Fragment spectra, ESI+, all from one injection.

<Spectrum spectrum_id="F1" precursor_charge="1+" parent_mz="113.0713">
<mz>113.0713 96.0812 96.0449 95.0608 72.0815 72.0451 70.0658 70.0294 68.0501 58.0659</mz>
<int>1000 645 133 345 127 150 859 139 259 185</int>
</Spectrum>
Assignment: Ion formula C5H9N2O+; adduct and structure open. Confidence 0.99. Retention 2.1 min.
Peaks: 58.0659 = C3H8N+ (loss of C2HNO) | 68.0501 = C4H6N+ (loss of CH3NO) | 70.0294 = C3H4NO+ (loss of C2H5N) | 70.0658 = C4H8N+ (loss of HNCO) | 72.0451 = C3H6NO+ (loss of C2H3N) | 95.0608 = C5H7N2+ (loss of H2O) | 96.0449 = C5H6NO+ (loss of NH3) | 113.0713 = C5H9N2O+ (precursor)

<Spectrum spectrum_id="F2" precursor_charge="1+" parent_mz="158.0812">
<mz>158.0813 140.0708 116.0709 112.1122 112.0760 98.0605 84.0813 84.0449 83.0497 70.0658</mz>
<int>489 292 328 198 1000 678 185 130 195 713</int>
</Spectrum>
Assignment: Ion formula C7H12NO3+; adduct and structure open. Confidence 1.00. Retention 2.1 min.
Peaks: 70.0658 = C4H8N+ (loss of C3H4O3) | 83.0497 = C5H7O+ (loss of C2H5NO2) | 84.0449 = C4H6NO+ (loss of C3H6O2) | 84.0813 = C5H10N+ (loss of C2H2O3) | 98.0605 = C5H8NO+ (loss of C2H4O2) | 112.0760 = C6H10NO+ (loss of CH2O2) | 116.0709 = C5H10NO2+ (loss of C2H2O) | 140.0708 = C7H10NO2+ (loss of H2O) | 158.0813 = C7H12NO3+ (precursor)

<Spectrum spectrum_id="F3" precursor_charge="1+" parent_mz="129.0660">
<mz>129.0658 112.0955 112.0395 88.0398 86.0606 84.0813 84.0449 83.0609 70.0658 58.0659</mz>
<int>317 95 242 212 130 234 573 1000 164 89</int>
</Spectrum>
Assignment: Ion formula C5H9N2O2+; adduct and structure open. Confidence 1.00. Retention 2.1 min.
Peaks: 58.0659 = C3H8N+ (loss of C2HNO2) | 70.0658 = C4H8N+ (loss of CHNO2) | 83.0609 = C4H7N2+ (loss of CH2O2) | 84.0449 = C4H6NO+ (loss of CH3NO) | 86.0606 = C4H8NO+ (loss of HNCO) | 88.0398 = C3H6NO2+ (loss of C2H3N) | 112.0395 = C5H6NO2+ (loss of NH3) | 129.0658 = C5H9N2O2+ (precursor)
Candidates for C5H10N2O3 [M+H-H2O]+, with the chance of each: Glutamine, NC(=O)CCC(N)C(=O)O (22%) | not listed (78%)

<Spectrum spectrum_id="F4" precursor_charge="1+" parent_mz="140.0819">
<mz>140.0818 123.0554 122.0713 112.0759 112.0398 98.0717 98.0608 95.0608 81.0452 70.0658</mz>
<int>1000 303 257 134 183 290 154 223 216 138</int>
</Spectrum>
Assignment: Ion formula C6H10N3O+; adduct and structure open. Confidence 1.00. Retention 2.0 min.
Peaks: 70.0658 = C4H8N+ (loss of C2H2N2O) | 81.0452 = C4H5N2+ (loss of C2H5NO) | 95.0608 = C5H7N2+ (loss of CH3NO) | 98.0608 = C5H8NO+ (loss of CH2N2) | 98.0717 = C4H8N3+ (loss of C2H2O) | 122.0713 = C6H8N3+ (loss of H2O) | 123.0554 = C6H7N2O+ (loss of NH3) | 140.0818 = C6H10N3O+ (precursor)

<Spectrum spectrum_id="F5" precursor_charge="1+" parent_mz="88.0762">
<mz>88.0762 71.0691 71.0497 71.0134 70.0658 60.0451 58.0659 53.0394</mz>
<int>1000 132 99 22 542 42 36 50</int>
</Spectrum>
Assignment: C4H10NO+; most likely C4H9NO as [M+H]+. No structure assigned. Confidence 0.78. Retention 2.1 min.
Peaks: 53.0394 = C4H5+ (loss of H2O + NH3) | 58.0659 = C3H8N+ (loss of CH2O) | 60.0451 = C2H6NO+ (loss of C2H4) | 70.0658 = C4H8N+ (loss of H2O) | 71.0497 = C4H7O+ (loss of NH3) | 88.0762 = C4H10NO+ (precursor)
Candidates for C4H9NO [M+H]+, with the chance of each: 2-methylazetidin-2-ol, CC1(O)CCN1 (7%) | 3-aminobut-3-en-2-ol, C=C(N)C(C)O (5%) | 1-imino-2-methylpropan-2-ol, CC(C)(O)C=N (3%) | not listed (85%)

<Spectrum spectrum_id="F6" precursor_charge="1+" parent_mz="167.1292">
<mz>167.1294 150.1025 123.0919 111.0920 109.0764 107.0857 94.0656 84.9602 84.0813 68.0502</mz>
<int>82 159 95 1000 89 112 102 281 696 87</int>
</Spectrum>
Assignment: Ion formula C8H15N4+; adduct and structure open. Confidence 0.99. Retention 2.1 min.
Peaks: 68.0502 = C4H6N+ (loss of C4H9N3) | 84.0813 = C5H10N+ (loss of C3H5N3) | 94.0656 = C6H8N+ (loss of C2H7N3) | 109.0764 = C6H9N2+ (loss of C2H6N2) | 111.0920 = C6H11N2+ (loss of C2H4N2) | 123.0919 = C7H11N2+ (loss of CH4N2) | 150.1025 = C8H12N3+ (loss of NH3) | 167.1294 = C8H15N4+ (precursor)

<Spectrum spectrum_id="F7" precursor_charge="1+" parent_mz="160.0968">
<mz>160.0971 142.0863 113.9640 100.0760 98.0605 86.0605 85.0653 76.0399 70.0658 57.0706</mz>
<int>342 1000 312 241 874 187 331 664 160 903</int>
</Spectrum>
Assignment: C7H14NO3+; most likely C7H13NO3 as [M+H]+. No structure assigned. Confidence 0.97. Retention 2.1 min.
Peaks: 57.0706 = C4H9+ | 70.0658 = C4H8N+ (loss of C3H6O3) | 76.0399 = C2H6NO2+ (loss of C5H8O) | 85.0653 = C5H9O+ (loss of C2H5NO2) | 86.0605 = C4H8NO+ (loss of C3H6O2) | 98.0605 = C5H8NO+ (loss of C2H6O2) | 100.0760 = C5H10NO+ (loss of C2H4O2) | 142.0863 = C7H12NO2+ (loss of H2O) | 160.0971 = C7H14NO3+ (precursor)

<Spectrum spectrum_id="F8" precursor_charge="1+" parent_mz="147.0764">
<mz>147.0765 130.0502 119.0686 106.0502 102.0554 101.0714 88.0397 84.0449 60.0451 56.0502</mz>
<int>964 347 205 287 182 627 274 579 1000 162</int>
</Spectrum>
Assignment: C5H11N2O3+; most likely C5H10N2O3 as [M+H]+. No structure assigned. Confidence 0.80. Retention 2.1 min.
Peaks: 56.0502 = C3H6N+ (loss of C2H5NO3) | 60.0451 = C2H6NO+ (loss of C3H5NO2) | 84.0449 = C4H6NO+ (loss of CH5NO2) | 88.0397 = C3H6NO2+ (loss of C2H5NO) | 101.0714 = C4H9N2O+ (loss of CH2O2) | 102.0554 = C4H8NO2+ (loss of CH3NO) | 106.0502 = C3H8NO3+ (loss of C2H3N) | 130.0502 = C5H8NO3+ (loss of NH3) | 147.0765 = C5H11N2O3+ (precursor)

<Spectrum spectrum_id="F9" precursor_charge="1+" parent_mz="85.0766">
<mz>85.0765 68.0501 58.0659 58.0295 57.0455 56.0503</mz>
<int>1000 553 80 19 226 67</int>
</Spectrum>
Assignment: C4H9N2+; most likely C4H8N2 as [M+H]+. No structure assigned. Confidence 0.97. Retention 2.1 min.
Peaks: 56.0503 = C3H6N+ (loss of CH3N) | 57.0455 = C2H5N2+ (loss of C2H4) | 58.0659 = C3H8N+ (loss of HCN) | 68.0501 = C4H6N+ (loss of NH3) | 85.0765 = C4H9N2+ (precursor)

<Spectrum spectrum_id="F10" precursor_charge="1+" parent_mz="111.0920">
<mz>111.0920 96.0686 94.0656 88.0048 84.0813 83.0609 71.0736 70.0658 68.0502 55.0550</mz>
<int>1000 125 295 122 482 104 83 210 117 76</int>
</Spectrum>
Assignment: Ion formula C6H11N2+; adduct and structure open. Confidence 1.00. Retention 2.1 min.
Peaks: 55.0550 = C4H7+ (loss of C2H4N2) | 68.0502 = C4H6N+ (loss of C2H5N) | 70.0658 = C4H8N+ (loss of C2H3N) | 83.0609 = C4H7N2+ (loss of C2H4) | 84.0813 = C5H10N+ (loss of HCN) | 94.0656 = C6H8N+ (loss of NH3) | 111.0920 = C6H11N2+ (precursor)

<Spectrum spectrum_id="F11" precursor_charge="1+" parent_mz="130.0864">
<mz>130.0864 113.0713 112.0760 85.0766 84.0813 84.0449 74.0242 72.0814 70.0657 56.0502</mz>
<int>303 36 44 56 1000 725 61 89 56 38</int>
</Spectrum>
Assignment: Ion formula C6H12NO2+; adduct and structure open. Confidence 1.00. Retention 2.1 min.
Peaks: 70.0657 = C4H8N+ (loss of C2H4O2) | 72.0814 = C4H10N+ (loss of C2H2O2) | 74.0242 = C2H4NO2+ (loss of C4H8) | 84.0449 = C4H6NO+ (loss of C2H6O) | 84.0813 = C5H10N+ (loss of CH2O2) | 112.0760 = C6H10NO+ (loss of H2O) | 130.0864 = C6H12NO2+ (precursor)

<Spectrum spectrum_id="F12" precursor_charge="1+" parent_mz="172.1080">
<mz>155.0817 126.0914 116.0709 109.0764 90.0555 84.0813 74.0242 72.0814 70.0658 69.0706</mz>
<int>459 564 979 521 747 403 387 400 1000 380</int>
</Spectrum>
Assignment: C7H14N3O2+; most likely C7H13N3O2 as [M+H]+. No structure assigned. Confidence 0.85. Retention 2.1 min.
Peaks: 69.0706 = C5H9+ | 70.0658 = C4H8N+ | 72.0814 = C4H10N+ | 74.0242 = C2H4NO2+ (loss of C5H10N2) | 84.0813 = C5H10N+ (loss of C2H4N2O2) | 90.0555 = C3H8NO2+ (loss of C4H6N2) | 109.0764 = C6H9N2+ (loss of CH5NO2) | 116.0709 = C5H10NO2+ (loss of C2H4N2) | 155.0817 = C7H11N2O2+ (loss of NH3)

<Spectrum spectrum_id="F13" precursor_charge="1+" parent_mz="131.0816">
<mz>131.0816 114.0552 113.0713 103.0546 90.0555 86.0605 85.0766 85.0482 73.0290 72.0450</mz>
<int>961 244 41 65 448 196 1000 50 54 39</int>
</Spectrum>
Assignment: Ion formula C5H11N2O2+; adduct and structure open. Confidence 1.00. Retention 2.1 min.
Peaks: 73.0290 = C3H5O2+ (loss of C2H6N2) | 85.0766 = C4H9N2+ (loss of CH2O2) | 86.0605 = C4H8NO+ (loss of CH3NO) | 90.0555 = C3H8NO2+ (loss of C2H3N) | 113.0713 = C5H9N2O+ (loss of H2O) | 114.0552 = C5H8NO2+ (loss of NH3) | 131.0816 = C5H11N2O2+ (precursor)

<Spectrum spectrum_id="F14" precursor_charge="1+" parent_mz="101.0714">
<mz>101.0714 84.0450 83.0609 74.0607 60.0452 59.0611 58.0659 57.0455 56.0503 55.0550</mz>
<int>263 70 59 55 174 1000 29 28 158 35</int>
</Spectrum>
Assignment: Ion formula C4H9N2O+; adduct and structure open. Confidence 1.00. Retention 2.0 min.
Peaks: 56.0503 = C3H6N+ (loss of CH3NO) | 59.0611 = C2H7N2+ (loss of C2H2O) | 60.0452 = C2H6NO+ (loss of C2H3N) | 74.0607 = C3H8NO+ (loss of HCN) | 83.0609 = C4H7N2+ (loss of H2O) | 84.0450 = C4H6NO+ (loss of NH3) | 101.0714 = C4H9N2O+ (precursor)

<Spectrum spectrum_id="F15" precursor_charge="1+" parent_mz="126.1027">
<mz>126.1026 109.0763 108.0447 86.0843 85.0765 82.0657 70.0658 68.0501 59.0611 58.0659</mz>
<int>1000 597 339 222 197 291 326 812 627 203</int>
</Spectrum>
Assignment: C6H12N3+; most likely C6H11N3 as [M+H]+. No structure assigned. Confidence 0.94. Retention 2.0 min.
Peaks: 58.0659 = C3H8N+ (loss of C3H4N2) | 59.0611 = C2H7N2+ (loss of C4H5N) | 68.0501 = C4H6N+ (loss of C2H6N2) | 70.0658 = C4H8N+ (loss of C2H4N2) | 82.0657 = C5H8N+ (loss of CH4N2) | 85.0765 = C4H9N2+ (loss of C2H3N) | 109.0763 = C6H9N2+ (loss of NH3) | 126.1026 = C6H12N3+ (precursor)

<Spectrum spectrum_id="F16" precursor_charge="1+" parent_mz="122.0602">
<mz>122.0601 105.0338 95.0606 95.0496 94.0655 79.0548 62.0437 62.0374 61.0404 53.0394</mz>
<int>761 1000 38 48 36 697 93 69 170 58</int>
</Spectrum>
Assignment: Ion formula C7H8NO+; adduct and structure open. Class: Benzene and substituted derivatives. Confidence 1.00. Retention 2.0 min.
Peaks: 53.0394 = C4H5+ (loss of C3H3NO) | 79.0548 = C6H7+ (loss of HNCO) | 95.0496 = C6H7O+ (loss of HCN) | 105.0338 = C7H5O+ (loss of NH3) | 122.0601 = C7H8NO+ (precursor)

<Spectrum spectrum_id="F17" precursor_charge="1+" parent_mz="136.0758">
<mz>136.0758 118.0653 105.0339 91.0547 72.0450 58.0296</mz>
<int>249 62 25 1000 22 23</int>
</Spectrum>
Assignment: Ion formula C8H10NO+; adduct and structure open. Confidence 1.00. Retention 2.0 min.
Peaks: 91.0547 = C7H7+ (loss of CH3NO) | 118.0653 = C8H8N+ (loss of H2O) | 136.0758 = C8H10NO+ (precursor)

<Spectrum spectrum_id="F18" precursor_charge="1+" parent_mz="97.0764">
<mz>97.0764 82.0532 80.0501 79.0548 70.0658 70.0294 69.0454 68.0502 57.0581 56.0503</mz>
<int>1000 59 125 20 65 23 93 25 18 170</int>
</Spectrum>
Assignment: Ion formula C5H9N2+; adduct and structure open. Confidence 1.00. Retention 2.1 min.
Peaks: 56.0503 = C3H6N+ (loss of C2H3N) | 68.0502 = C4H6N+ (loss of CH3N) | 69.0454 = C3H5N2+ (loss of C2H4) | 70.0658 = C4H8N+ (loss of HCN) | 80.0501 = C5H6N+ (loss of NH3) | 97.0764 = C5H9N2+ (precursor)

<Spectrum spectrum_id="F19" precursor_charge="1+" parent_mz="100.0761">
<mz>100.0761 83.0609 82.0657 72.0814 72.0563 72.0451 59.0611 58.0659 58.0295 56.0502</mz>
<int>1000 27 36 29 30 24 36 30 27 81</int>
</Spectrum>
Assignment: Ion formula C5H10NO+; adduct and structure open. Confidence 1.00. Retention 2.0 min.
Peaks: 56.0502 = C3H6N+ (loss of C2H4O) | 58.0295 = C2H4NO+ (loss of C3H6) | 58.0659 = C3H8N+ (loss of C2H2O) | 72.0451 = C3H6NO+ (loss of C2H4) | 72.0814 = C4H10N+ (loss of CO) | 82.0657 = C5H8N+ (loss of H2O) | 100.0761 = C5H10NO+ (precursor)

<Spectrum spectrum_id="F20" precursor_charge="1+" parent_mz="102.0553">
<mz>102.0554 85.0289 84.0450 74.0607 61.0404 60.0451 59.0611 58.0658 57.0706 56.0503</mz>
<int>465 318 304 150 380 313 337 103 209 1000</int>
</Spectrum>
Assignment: Ion formula C4H8NO2+; adduct and structure open. Confidence 1.00. Retention 2.0 min.
Peaks: 56.0503 = C3H6N+ (loss of CH2O2) | 58.0658 = C3H8N+ (loss of CO2) | 60.0451 = C2H6NO+ (loss of C2H2O) | 74.0607 = C3H8NO+ (loss of CO) | 84.0450 = C4H6NO+ (loss of H2O) | 85.0289 = C4H5O2+ (loss of NH3) | 102.0554 = C4H8NO2+ (precursor)
Candidates, with the chance of each: Homoserine lactone, NC1CCOC1=O as [M+H]+ (12%) | 2-aminobut-3-enoic acid, C=CC(N)C(=O)O as [M+H]+ (6%) | 4-aminooxolan-2-one, NC1COC(=O)C1 as [M+H]+ (5%) | .gamma.-Amino-.beta.-hydroxybutyric acid, NCC(O)CC(=O)O as [M+H-H2O]+ (5%) | 5-aminooxolan-2-one, NC1CCC(=O)O1 as [M+H]+ (4%) | not listed (68%)

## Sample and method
Acquired on: Q Exactive Plus
Study design: Swab extracts in 50% ethanol were compared with standards, blanks and pooled QC runs.
Material: carnitine standard
Run type: standard
Method: positive mode, Q Exactive Plus
Title: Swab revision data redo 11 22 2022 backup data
